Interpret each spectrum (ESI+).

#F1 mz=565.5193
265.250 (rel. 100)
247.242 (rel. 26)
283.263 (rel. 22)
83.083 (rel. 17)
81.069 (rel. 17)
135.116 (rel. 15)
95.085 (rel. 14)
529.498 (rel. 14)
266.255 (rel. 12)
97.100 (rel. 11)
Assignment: The ion is C36H69O4+. Retention 6.7 min.
Assigned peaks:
- m/z 283.263 C18H35O2+
- m/z 265.250 C18H33O+
- m/z 135.116 C10H15+
- m/z 97.100 C7H13+
- m/z 95.085 C7H11+
- m/z 81.069 C6H9+

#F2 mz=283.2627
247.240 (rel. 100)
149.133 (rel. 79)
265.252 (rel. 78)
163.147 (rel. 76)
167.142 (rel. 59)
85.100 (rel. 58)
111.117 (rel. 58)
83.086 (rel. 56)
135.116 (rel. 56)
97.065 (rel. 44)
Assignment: The ion is C18H35O2+. Retention 6.8 min.
Assigned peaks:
- m/z 265.252 C18H33O+ (H2O lost)
- m/z 247.240 C18H31+ (2 H2O lost)
- m/z 167.142 C11H19O+
- m/z 135.116 C10H15+
- m/z 111.117 C8H15+
- m/z 97.065 C6H9O+
- m/z 85.100 C6H13+
- m/z 83.086 C6H11+

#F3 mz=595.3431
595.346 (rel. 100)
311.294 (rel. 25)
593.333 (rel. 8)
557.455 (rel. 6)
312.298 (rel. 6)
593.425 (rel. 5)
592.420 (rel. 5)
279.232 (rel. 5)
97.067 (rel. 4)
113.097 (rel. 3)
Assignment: Not annotated. Retention 6.5 min.

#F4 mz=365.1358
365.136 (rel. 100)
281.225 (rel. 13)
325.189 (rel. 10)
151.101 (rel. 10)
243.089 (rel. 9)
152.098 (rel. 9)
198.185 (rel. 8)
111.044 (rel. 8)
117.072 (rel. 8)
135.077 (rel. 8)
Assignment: No confident match or formula. Retention 5.6 min.

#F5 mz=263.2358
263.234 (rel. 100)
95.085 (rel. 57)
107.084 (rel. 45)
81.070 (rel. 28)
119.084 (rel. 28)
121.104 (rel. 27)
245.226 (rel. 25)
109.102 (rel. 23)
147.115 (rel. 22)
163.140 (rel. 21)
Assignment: The ion is C18H31O+. May be an in-source fragment. Retention 6.2 min.
Assigned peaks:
- m/z 263.234 precursor
- m/z 245.226 C18H29+ (H2O lost)
- m/z 147.115 C11H15+
- m/z 119.084 C9H11+
- m/z 107.084 C8H11+
- m/z 95.085 C7H11+
- m/z 81.070 C6H9+

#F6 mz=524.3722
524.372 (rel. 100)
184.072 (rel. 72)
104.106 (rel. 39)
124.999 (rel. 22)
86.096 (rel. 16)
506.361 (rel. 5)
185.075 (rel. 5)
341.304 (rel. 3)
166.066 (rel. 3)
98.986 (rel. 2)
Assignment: Fragments are those of a lysophosphatidylcholine. Mass fits LPC 18:0, C26H54NO7P, as [M+H]+. Retention 5.1 min.
Assigned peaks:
- m/z 524.372 precursor
- m/z 341.304 C21H41O3+
- m/z 184.072 C5H15NO4P+
- m/z 124.999 C2H6O4P+
- m/z 104.106 C5H14NO+
- m/z 86.096 C5H12N+

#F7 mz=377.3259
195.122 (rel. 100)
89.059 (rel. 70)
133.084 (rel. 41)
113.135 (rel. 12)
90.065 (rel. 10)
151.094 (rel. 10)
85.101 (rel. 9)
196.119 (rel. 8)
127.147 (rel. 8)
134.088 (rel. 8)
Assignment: C21H45O5+; most likely C21H44O5 as [M+H]+. No structure assigned. Retention 5.2 min.
Assigned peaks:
- m/z 195.122 C8H19O5+
- m/z 127.147 C9H19+
- m/z 85.101 C6H13+
Candidates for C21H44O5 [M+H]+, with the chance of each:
- 43% 2-[2-[2-(2-tridecoxyethoxy)ethoxy]ethoxy]ethanol, CCCCCCCCCCCCCOCCOCCOCCOCCO
- 5% 2-[2-[2-[2-(11-methyldodecoxy)ethoxy]ethoxy]ethoxy]ethanol, CC(C)CCCCCCCCCCOCCOCCOCCOCCO
- 52% not listed

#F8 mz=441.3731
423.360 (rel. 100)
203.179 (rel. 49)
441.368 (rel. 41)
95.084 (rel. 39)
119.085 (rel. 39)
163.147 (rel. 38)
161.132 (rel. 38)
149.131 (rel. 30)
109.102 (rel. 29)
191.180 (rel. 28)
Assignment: The ion is C30H49O2+. Class: Prenol lipids. Retention 5.4 min.
Assigned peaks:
- m/z 441.368 precursor
- m/z 423.360 C30H47O+ (H2O lost)
- m/z 203.179 C15H23+
- m/z 163.147 C12H19+
- m/z 161.132 C12H17+
- m/z 149.131 C11H17+
- m/z 119.085 C9H11+
- m/z 95.084 C7H11+

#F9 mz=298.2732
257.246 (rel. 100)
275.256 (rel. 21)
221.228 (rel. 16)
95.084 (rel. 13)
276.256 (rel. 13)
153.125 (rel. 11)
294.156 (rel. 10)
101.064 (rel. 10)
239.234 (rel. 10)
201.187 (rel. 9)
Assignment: The ion is C18H36NO2+. Retention 6.6 min.
Assigned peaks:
- m/z 257.246 C16H33O2+ (C2H3N lost)
- m/z 239.234 C16H31O+ (C2H5NO lost)
- m/z 153.125 C10H17O+
- m/z 95.084 C7H11+

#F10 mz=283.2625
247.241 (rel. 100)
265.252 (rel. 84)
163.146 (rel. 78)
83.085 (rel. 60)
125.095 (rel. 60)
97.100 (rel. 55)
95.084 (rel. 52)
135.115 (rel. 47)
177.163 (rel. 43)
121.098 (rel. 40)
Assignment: The ion is C18H35O2+. May be an in-source fragment. Retention 6.7 min.
Assigned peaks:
- m/z 265.252 C18H33O+ (H2O lost)
- m/z 247.241 C18H31+ (2 H2O lost)
- m/z 125.095 C8H13O+
- m/z 97.100 C7H13+
- m/z 95.084 C7H11+
- m/z 83.085 C6H11+

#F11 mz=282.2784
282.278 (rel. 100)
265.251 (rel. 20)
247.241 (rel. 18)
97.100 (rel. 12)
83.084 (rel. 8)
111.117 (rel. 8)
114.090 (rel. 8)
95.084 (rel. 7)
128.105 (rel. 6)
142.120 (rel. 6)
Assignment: The ion is C18H36NO+. Class: Fatty Acyls. Retention 6.0 min.
Assigned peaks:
- m/z 282.278 precursor
- m/z 265.251 C18H33O+ (NH3 lost)
- m/z 247.241 C18H31+ (H2O + NH3 lost)
- m/z 128.105 C7H14NO+
- m/z 114.090 C6H12NO+
- m/z 111.117 C8H15+
- m/z 97.100 C7H13+
- m/z 95.084 C7H11+
- m/z 83.084 C6H11+

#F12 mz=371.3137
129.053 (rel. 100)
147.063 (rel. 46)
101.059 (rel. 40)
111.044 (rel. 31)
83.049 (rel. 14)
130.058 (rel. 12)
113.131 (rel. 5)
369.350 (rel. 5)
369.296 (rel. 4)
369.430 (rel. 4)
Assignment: Tentative: Di(2-ethylhexyl) adipate (C22H42O4, [M+H]+), CCCCC(CC)COC(=O)CCCCC(=O)OCC(CC)CCCC, or a close isomer. Belongs to Lipids and lipid-like molecules / Fatty Acyls. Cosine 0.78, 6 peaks. Retention 7.3 min.
Assigned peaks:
- m/z 147.063 C6H11O4+
- m/z 129.053 C6H9O3+
- m/z 101.059 C5H9O2+
- m/z 83.049 C5H7O+

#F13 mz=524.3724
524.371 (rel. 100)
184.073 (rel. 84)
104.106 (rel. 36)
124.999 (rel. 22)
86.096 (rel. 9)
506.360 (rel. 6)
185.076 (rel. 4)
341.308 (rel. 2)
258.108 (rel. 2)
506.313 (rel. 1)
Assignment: [M+H]+ of LPC 18:0, C26H54NO7P (rule-based lipid annotation). Retention 5.1 min.
Assigned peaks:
- m/z 524.371 precursor
- m/z 184.073 C5H15NO4P+
- m/z 124.999 C2H6O4P+
- m/z 104.106 C5H14NO+
- m/z 86.096 C5H12N+

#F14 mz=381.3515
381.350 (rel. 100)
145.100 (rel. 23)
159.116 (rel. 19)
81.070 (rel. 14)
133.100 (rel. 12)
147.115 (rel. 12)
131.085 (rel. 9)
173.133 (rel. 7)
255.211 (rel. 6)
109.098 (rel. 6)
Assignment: The ion is C28H45+. Class: Steroids and steroid derivatives. Retention 7.1 min.
Assigned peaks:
- m/z 381.350 precursor
- m/z 159.116 C12H15+
- m/z 147.115 C11H15+
- m/z 145.100 C11H13+
- m/z 133.100 C10H13+
- m/z 131.085 C10H11+
- m/z 81.070 C6H9+

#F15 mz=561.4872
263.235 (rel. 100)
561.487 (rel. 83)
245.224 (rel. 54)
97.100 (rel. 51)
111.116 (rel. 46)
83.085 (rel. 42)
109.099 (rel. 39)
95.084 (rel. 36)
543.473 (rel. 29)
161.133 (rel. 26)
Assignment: The ion is C36H65O4+. Retention 6.2 min.
Assigned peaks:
- m/z 561.487 precursor
- m/z 543.473 C36H63O3+ (H2O lost)
- m/z 263.235 C18H31O+
- m/z 245.224 C18H29+
- m/z 111.116 C8H15+
- m/z 97.100 C7H13+
- m/z 95.084 C7H11+
- m/z 83.085 C6H11+

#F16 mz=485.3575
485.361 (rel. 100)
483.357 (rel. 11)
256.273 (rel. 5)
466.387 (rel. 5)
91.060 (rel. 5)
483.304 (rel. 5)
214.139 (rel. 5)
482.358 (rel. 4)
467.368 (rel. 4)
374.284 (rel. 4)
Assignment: Unassigned. Retention 6.0 min.

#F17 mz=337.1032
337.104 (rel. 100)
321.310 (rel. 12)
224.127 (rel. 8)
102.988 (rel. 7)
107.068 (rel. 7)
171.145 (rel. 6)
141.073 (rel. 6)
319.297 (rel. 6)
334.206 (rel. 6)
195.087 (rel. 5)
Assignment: Not annotated. Retention 6.0 min.

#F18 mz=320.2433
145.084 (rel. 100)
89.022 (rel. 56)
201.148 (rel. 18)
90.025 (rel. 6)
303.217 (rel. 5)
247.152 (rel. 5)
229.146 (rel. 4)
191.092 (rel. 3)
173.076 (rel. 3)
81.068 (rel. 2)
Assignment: C16H34NO5+; most likely C16H30O5 as [M+NH4]+. No structure assigned. Retention 5.2 min.
Assigned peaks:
- m/z 247.152 C12H23O5+ (C4H11N lost)
- m/z 201.148 C11H21O3+
- m/z 145.084 C7H13O3+
- m/z 89.022 C3H5O3+
Candidates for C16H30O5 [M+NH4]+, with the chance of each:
- 5% butyl 2-(2-octoxy-2-oxoethoxy)acetate, CCCCCCCCOC(=O)COCC(=O)OCCCC
- 5% dibutyl 2-butoxybutanedioate, CCCCOC(=O)CC(OCCCC)C(=O)OCCCC
- 90% not listed

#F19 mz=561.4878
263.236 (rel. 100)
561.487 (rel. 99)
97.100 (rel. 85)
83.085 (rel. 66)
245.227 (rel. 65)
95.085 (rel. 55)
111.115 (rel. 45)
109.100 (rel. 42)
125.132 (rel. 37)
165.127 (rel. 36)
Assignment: The ion is C36H65O4+. Class: Fatty Acyls. Retention 6.1 min.
Assigned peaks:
- m/z 561.487 precursor
- m/z 263.236 C18H31O+
- m/z 165.127 C11H17O+
- m/z 125.132 C9H17+
- m/z 111.115 C8H15+
- m/z 109.100 C8H13+
- m/z 97.100 C7H13+
- m/z 95.085 C7H11+
- m/z 83.085 C6H11+

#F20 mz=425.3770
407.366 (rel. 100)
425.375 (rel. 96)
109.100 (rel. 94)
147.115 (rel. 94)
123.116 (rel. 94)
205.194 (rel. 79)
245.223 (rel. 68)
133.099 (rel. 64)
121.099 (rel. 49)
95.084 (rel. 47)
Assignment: The ion is C30H49O+. Retention 7.1 min.
Assigned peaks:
- m/z 425.375 precursor
- m/z 407.366 C30H47+ (H2O lost)
- m/z 245.223 C18H29+
- m/z 205.194 C15H25+
- m/z 147.115 C11H15+
- m/z 123.116 C9H15+
- m/z 121.099 C9H13+
- m/z 109.100 C8H13+
- m/z 95.084 C7H11+

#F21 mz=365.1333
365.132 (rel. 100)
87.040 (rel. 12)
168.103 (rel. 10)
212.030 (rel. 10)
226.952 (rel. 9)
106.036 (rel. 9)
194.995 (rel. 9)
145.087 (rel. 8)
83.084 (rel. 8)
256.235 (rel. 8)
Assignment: Not annotated. Retention 6.3 min.

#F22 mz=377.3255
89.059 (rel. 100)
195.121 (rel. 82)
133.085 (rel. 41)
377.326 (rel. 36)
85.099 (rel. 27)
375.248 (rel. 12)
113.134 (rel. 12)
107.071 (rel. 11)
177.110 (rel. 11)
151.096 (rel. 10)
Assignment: C21H45O5+; most likely C21H44O5 as [M+H]+. No structure assigned. Class: Organooxygen compounds. Retention 5.1 min.
Assigned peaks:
- m/z 377.326 precursor
- m/z 195.121 C8H19O5+
- m/z 151.096 C6H15O4+
Candidates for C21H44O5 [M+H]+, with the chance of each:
- 43% 2-[2-[2-(2-tridecoxyethoxy)ethoxy]ethoxy]ethanol, CCCCCCCCCCCCCOCCOCCOCCOCCO
- 5% 2-[2-[2-[2-(11-methyldodecoxy)ethoxy]ethoxy]ethoxy]ethanol, CC(C)CCCCCCCCCCOCCOCCOCCOCCO
- 52% not listed

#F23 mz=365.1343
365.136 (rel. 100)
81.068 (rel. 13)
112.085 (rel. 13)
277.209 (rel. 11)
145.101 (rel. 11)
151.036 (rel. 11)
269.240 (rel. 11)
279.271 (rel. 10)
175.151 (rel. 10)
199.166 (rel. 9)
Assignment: Not annotated. Retention 6.9 min.

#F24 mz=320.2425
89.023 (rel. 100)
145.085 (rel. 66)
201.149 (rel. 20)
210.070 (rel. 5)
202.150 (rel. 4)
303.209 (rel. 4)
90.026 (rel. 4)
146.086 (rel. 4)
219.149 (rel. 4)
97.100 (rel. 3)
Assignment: The ion is C16H34NO5+. Retention 5.2 min.
Assigned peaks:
- m/z 201.149 C14H19N+•
- m/z 145.085 C7H13O3+
- m/z 89.023 C3H5O3+

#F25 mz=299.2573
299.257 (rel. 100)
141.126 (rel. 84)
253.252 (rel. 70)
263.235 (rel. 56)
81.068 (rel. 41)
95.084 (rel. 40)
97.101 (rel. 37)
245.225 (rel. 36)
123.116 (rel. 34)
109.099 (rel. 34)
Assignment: The ion is C18H35O3+. Retention 5.2 min.
Assigned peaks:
- m/z 299.257 precursor
- m/z 263.235 C18H31O+ (2 H2O lost)
- m/z 253.252 C17H33O+ (CH2O2 lost)
- m/z 245.225 C18H29+ (3 H2O lost)
- m/z 141.126 C9H17O+
- m/z 123.116 C9H15+
- m/z 97.101 C7H13+
- m/z 95.084 C7H11+
- m/z 81.068 C6H9+

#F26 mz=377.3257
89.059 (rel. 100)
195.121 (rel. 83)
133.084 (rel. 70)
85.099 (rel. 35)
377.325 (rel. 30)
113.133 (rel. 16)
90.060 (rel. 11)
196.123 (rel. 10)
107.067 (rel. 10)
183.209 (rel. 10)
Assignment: C21H45O5+; most likely C21H44O5 as [M+H]+. No structure assigned. Class: Organooxygen compounds. Retention 5.1 min.
Assigned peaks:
- m/z 377.325 precursor
- m/z 195.121 C8H19O5+
- m/z 183.209 C13H27+
- m/z 113.133 C8H17+
Candidates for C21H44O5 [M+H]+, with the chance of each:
- 43% 2-[2-[2-(2-tridecoxyethoxy)ethoxy]ethoxy]ethanol, CCCCCCCCCCCCCOCCOCCOCCOCCO
- 5% 2-[2-[2-[2-(11-methyldodecoxy)ethoxy]ethoxy]ethoxy]ethanol, CC(C)CCCCCCCCCCOCCOCCOCCOCCO
- 52% not listed

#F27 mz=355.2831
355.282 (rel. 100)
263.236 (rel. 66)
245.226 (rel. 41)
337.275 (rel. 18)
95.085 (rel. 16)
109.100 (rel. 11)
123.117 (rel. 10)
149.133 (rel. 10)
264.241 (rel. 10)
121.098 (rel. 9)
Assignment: C21H39O4+; most likely C21H38O4 as [M+H]+. No structure assigned. Class: Fatty Acyls. Retention 5.4 min.
Assigned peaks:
- m/z 355.282 precursor
- m/z 263.236 C18H31O+ (C3H8O3 lost)
- m/z 245.226 C18H29+
- m/z 109.100 C8H13+
- m/z 95.085 C7H11+

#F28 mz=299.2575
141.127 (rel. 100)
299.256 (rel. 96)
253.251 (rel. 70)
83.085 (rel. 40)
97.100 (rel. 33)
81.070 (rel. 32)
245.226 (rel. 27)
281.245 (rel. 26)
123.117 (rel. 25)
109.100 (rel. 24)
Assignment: The ion is C18H35O3+. Retention 5.2 min.
Assigned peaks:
- m/z 299.256 precursor
- m/z 281.245 C18H33O2+ (H2O lost)
- m/z 253.251 C17H33O+ (CH2O2 lost)
- m/z 141.127 C9H17O+
- m/z 109.100 C8H13+
- m/z 97.100 C7H13+
- m/z 83.085 C6H11+
- m/z 81.070 C6H9+

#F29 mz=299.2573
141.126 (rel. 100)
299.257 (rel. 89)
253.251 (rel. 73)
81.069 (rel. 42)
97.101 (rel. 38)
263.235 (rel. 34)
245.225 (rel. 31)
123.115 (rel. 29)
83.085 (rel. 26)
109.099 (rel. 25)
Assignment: The ion is C18H35O3+. Retention 5.2 min.
Assigned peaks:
- m/z 299.257 precursor
- m/z 263.235 C18H31O+ (2 H2O lost)
- m/z 253.251 C17H33O+ (CH2O2 lost)
- m/z 245.225 C18H29+ (3 H2O lost)
- m/z 141.126 C9H17O+
- m/z 123.115 C9H15+
- m/z 97.101 C7H13+
- m/z 83.085 C6H11+
- m/z 81.069 C6H9+

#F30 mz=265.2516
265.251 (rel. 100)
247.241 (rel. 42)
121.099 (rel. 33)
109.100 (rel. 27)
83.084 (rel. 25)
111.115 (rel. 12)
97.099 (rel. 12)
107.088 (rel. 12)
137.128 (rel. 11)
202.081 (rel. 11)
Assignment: The ion is C18H33O+. Retention 5.1 min.
Assigned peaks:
- m/z 265.251 precursor
- m/z 247.241 C18H31+ (H2O lost)
- m/z 121.099 C9H13+
- m/z 111.115 C8H15+
- m/z 109.100 C8H13+
- m/z 83.084 C6H11+

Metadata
Organism or sample type: Homo sapiens
Acquired on: maXis
Extract: 90% ethanol
Material: feces (swab extract)
Study: AMG 500 09202016
